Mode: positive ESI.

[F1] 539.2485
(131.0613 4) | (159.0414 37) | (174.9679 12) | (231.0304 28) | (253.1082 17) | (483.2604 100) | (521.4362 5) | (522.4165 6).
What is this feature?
[M+Na]+ of C29H35F3N2O3: Siponimod, CCc1cc(C(C)=NOCc2ccc(C3CCCCC3)c(C(F)(F)F)c2)ccc1CN1CC(C(=O)O)C1. Class: Benzene and substituted derivatives. Retention 25.1 min.
Ranked candidates for C29H35F3N2O3 [M+Na]+: Siponimod, CCc1cc(C(C)=NOCc2ccc(C3CCCCC3)c(C(F)(F)F)c2)ccc1CN1CC(C(=O)O)C1: 1.00; not listed: 0.00

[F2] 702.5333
(339.2646 26) C17H37F2N2S+ | (364.2535 100) | (390.3057 4) | (392.3145 8) | (684.5825 14).
What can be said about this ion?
Formula only (level 4): C38H70F3N5OS, [M+H]+. Retention 58.8 min.

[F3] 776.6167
(184.0726 100) C5H15NO4P+ | (184.9914 77) | (186.0487 32) | (370.2712 23) C17H41NO5P+ | (390.2343 15) | (392.2360 21) | (393.3123 18) C21H46O4P+ | (523.5287 20) | (561.5668 11) | (591.6998 14) | (593.5405 13) | (607.5506 13) | (612.9470 9) | (622.6515 18) C41H84NO2+ | (635.7266 57) | (678.6744 30) | (717.7793 19) | (745.4316 22) | (755.1560 38) | (766.1793 16).
Annotation?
Lipid: PC 35:0 (C43H86NO8P, [M+H]+). Retention 55.1 min.

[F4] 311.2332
(95.0844 2) | (97.0999 1) | (109.0997 2) | (121.0996 1) | (123.1152 1) | (135.0425 2) | (171.1143 1) | (185.1300 1) | (199.1087 1) C9H15N2O3+ | (199.1449 1) C10H19N2O2+ | (211.1449 1) C11H19N2O2+ | (213.1606 1) C11H21N2O2+ (loss of C6H10O) | (223.1447 1) C12H19N2O2+ (loss of C5H12O) | (227.1759 1) C12H23N2O2+ (loss of C5H8O) | (237.1602 1) C13H21N2O2+ (loss of C4H10O) | (251.1758 1) C14H23N2O2+ (loss of C3H8O) | (252.2035 1) | (255.1714 1) C13H23N2O3+ (loss of C4H8) | (267.2070 1) C15H27N2O2+ (loss of C2H4O) | (269.1845 1) C14H25N2O3+ (loss of C3H6) | (293.2226 9) C17H29N2O2+ (loss of H2O) | (311.2326 100) C17H31N2O3+ precursor.
Which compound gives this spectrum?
C17H31N2O3+ fits the precursor and fragments; [M+H]+ of C17H30N2O3. Structure not assigned. Retention 31.6 min.

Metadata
Source: Homo sapiens
Instrument: LTQ Orbitrap Velos
Study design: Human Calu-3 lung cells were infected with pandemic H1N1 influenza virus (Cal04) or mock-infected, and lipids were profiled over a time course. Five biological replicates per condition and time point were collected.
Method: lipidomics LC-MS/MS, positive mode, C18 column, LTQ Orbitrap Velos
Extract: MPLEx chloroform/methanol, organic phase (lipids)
Time: 12 h
Treatment: mock infection
Strain: Calu-3
Material: cultured lung cells, lipid extract
Dataset: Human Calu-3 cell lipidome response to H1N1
Tags: omics, lipidomics, H7N9
